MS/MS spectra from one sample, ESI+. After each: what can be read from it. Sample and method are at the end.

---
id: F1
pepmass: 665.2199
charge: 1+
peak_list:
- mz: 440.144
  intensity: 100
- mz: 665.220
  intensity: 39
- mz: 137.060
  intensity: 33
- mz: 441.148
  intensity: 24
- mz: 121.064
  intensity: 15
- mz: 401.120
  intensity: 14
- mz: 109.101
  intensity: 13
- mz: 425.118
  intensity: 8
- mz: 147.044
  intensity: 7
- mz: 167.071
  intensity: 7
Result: Likely formula C33H38O13 ([M+Na]+, ion C33H38NaO13+). (p = 0.94). Eluted at 221 s.
Peak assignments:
m/z 109.101 C8H13+
m/z 147.044 C9H7O2+
m/z 167.071 C9H11O3+
m/z 401.120 C19H22NaO8+
m/z 440.144 C22H25NaO8+•
m/z 665.220 precursor

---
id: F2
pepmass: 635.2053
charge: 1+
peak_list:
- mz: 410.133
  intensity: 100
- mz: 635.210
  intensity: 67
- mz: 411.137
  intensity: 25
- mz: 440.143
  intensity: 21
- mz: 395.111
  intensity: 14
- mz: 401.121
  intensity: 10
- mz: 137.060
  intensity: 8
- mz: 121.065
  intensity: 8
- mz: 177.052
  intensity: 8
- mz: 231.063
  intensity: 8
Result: Likely formula C32H36O12 ([M+Na]+, ion C32H36NaO12+). Likely class: Furanoid lignans. (p = 0.98). Eluted at 222 s.
Structure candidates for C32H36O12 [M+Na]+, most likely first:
10% COc1cc(C2OCC3C(c4cc(OC)c(OC(CO)C(=O)c5cc(OC)c(O)c(OC)c5)c(OC)c4)OCC23)ccc1O (in silico)
90% none of these
Peak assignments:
m/z 177.052 C8H10NaO3+
m/z 231.063 C11H12NaO4+
m/z 401.121 C19H22NaO8+
m/z 410.133 C21H23NaO7+•
m/z 440.143 C22H25NaO8+•
m/z 635.210 precursor

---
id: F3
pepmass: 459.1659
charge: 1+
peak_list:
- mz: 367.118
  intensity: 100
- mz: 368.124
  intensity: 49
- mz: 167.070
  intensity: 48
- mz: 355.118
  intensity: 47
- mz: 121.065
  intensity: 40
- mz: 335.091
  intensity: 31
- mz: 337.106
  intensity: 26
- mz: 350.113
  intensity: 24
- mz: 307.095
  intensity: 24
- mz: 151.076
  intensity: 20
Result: Ion formula C24H27O9+; adduct and structure open. (p = 0.92). Eluted at 223 s.
Peak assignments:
m/z 151.076 C9H11O2+
m/z 167.070 C9H11O3+
m/z 307.095 C19H15O4+
m/z 337.106 C20H17O5+
m/z 355.118 C20H19O6+
m/z 367.118 C21H19O6+ (C3H8O3 lost)

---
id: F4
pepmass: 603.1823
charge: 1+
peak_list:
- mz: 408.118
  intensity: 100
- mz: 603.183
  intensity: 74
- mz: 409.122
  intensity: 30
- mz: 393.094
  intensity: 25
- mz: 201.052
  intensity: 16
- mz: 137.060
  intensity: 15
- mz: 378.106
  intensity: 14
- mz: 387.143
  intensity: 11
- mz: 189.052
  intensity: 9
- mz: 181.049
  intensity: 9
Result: Likely formula C31H32O11 ([M+Na]+, ion C31H32NaO11+). Likely class: 2-arylbenzofuran flavonoids. (p = 0.95). Eluted at 223 s.
Structure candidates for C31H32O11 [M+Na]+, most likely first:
16% COc1cc(C(=O)C(CO)Oc2c(OC)cc(C3Oc4c(OC)cc(C=CC=O)cc4C3CO)cc2OC)ccc1O (in silico)
84% none of these
Peak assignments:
m/z 181.049 C9H9O4+
m/z 189.052 C9H10NaO3+
m/z 201.052 C10H10NaO3+
m/z 378.106 C20H19NaO6+•
m/z 393.094 C20H18NaO7+
m/z 408.118 C21H21NaO7+•
m/z 603.183 precursor

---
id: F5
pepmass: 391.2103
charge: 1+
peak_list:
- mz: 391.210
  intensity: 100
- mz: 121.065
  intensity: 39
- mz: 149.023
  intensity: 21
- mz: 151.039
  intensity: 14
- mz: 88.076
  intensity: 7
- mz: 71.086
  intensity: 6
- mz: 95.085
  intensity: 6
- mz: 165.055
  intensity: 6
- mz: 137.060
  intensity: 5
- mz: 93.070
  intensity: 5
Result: Tentative composition C22H31O6+. (p = 0.90). Eluted at 224 s.
Peak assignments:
m/z 71.086 C5H11+
m/z 93.070 C7H9+
m/z 95.085 C7H11+
m/z 149.023 C8H5O3+
m/z 151.039 C8H7O3+
m/z 165.055 C9H9O3+
m/z 391.210 precursor

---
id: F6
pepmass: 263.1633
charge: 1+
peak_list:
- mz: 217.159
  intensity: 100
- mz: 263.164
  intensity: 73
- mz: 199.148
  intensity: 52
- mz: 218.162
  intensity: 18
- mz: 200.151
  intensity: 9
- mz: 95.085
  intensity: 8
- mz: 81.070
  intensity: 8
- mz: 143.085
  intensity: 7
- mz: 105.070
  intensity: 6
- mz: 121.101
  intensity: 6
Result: Ion formula C16H23O3+; adduct and structure open. (p = 1.00). Eluted at 227 s.
Peak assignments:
m/z 81.070 C6H9+
m/z 95.085 C7H11+
m/z 105.070 C8H9+
m/z 121.101 C9H13+
m/z 143.085 C11H11+
m/z 199.148 C15H19+ (CH2O2 + H2O lost)
m/z 217.159 C15H21O+ (CH2O2 lost)
m/z 263.164 precursor

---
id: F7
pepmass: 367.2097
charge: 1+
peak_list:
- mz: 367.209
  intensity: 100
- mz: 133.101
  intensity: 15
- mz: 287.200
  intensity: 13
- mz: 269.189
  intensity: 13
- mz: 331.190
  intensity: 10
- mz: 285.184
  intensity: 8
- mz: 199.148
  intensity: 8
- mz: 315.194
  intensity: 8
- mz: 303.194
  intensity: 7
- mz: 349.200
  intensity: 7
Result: Ion formula C20H31O6+; adduct and structure open. (p = 1.00). Eluted at 229 s.
Peak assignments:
m/z 133.101 C10H13+
m/z 199.148 C15H19+
m/z 269.189 C19H25O+ (CH6O5 lost)
m/z 285.184 C19H25O2+ (CH6O4 lost)
m/z 287.200 C19H27O2+ (CH4O4 lost)
m/z 303.194 C19H27O3+ (CH2O2 + H2O lost)
m/z 331.190 C20H27O4+ (2 H2O lost)
m/z 349.200 C20H29O5+ (H2O lost)
m/z 367.209 precursor

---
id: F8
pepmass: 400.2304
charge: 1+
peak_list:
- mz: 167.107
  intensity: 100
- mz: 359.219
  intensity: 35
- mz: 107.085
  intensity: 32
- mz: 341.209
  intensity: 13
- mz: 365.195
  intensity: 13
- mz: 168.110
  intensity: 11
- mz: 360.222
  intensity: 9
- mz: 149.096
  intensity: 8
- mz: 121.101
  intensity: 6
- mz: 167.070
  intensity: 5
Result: Likely formula C20H30O7 ([M+NH4]+, ion C20H34NO7+). (p = 0.96). Eluted at 234 s.
Peak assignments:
m/z 107.085 C8H11+
m/z 121.101 C9H13+
m/z 149.096 C10H13O+
m/z 167.070 C9H11O3+
m/z 167.107 C10H15O2+
m/z 365.195 C20H29O6+ (H2O + NH3 lost)

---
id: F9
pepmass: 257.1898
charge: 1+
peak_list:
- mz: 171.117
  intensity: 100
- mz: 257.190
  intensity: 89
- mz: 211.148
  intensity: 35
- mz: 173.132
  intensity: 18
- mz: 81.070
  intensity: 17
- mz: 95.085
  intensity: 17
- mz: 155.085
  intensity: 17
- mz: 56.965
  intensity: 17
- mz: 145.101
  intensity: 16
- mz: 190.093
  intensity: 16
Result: Ion formula C18H25O+; adduct and structure open. (p = 1.00). Eluted at 235 s.
Peak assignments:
m/z 81.070 C6H9+
m/z 95.085 C7H11+
m/z 145.101 C11H13+
m/z 155.085 C12H11+
m/z 171.117 C13H15+ (C5H10O lost)
m/z 173.132 C13H17+ (C5H8O lost)
m/z 211.148 C16H19+ (C2H6O lost)
m/z 257.190 precursor

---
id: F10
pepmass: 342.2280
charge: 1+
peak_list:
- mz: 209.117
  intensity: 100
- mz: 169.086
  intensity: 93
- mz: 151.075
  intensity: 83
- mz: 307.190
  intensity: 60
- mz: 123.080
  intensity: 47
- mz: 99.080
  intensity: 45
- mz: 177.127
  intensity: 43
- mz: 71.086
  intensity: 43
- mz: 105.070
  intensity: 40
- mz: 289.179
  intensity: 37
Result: Likely formula C18H28O5 ([M+NH4]+, ion C18H32NO5+). (p = 0.98). Eluted at 236 s.
Peak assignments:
m/z 71.086 C5H11+
m/z 99.080 C6H11O+
m/z 105.070 C8H9+
m/z 123.080 C8H11O+
m/z 151.075 C9H11O2+
m/z 169.086 C9H13O3+
m/z 177.127 C12H17O+
m/z 209.117 C12H17O3+
m/z 289.179 C18H25O3+ (2 H2O + NH3 lost)
m/z 307.190 C18H27O4+ (H2O + NH3 lost)

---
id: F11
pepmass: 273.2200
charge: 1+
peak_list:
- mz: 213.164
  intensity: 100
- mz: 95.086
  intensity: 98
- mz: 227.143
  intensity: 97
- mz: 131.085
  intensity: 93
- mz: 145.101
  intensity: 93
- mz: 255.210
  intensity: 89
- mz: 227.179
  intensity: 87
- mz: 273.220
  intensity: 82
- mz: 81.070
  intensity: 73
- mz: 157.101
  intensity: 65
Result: Ion formula C19H29O+; adduct and structure open. (p = 1.00). Eluted at 238 s.
Peak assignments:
m/z 81.070 C6H9+
m/z 95.086 C7H11+
m/z 131.085 C10H11+
m/z 145.101 C11H13+
m/z 157.101 C12H13+
m/z 213.164 C16H21+ (C3H8O lost)
m/z 227.179 C17H23+ (C2H6O lost)
m/z 255.210 C19H27+ (H2O lost)
m/z 273.220 precursor

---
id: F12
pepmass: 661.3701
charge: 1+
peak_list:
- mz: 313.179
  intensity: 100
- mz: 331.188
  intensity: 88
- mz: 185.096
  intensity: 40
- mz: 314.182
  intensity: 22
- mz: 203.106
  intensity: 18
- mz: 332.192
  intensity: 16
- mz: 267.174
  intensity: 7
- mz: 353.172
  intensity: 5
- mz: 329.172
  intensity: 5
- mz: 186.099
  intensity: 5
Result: Ion formula C40H53O8+; adduct and structure open. (p = 0.97). Eluted at 241 s.
Peak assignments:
m/z 185.096 C13H13O+
m/z 203.106 C13H15O2+
m/z 267.174 C19H23O+
m/z 313.179 C20H25O3+

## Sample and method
Source: Mus musculus
Acquired on: Q Exactive
Preparation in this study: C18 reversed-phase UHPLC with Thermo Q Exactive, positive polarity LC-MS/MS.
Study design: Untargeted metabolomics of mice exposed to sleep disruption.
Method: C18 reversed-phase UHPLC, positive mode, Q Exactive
Strain: C57BL/6N
Treatment: sleep disruption (group not specified)
Title: ONR MouseStudy
Tags: Sleep disruption
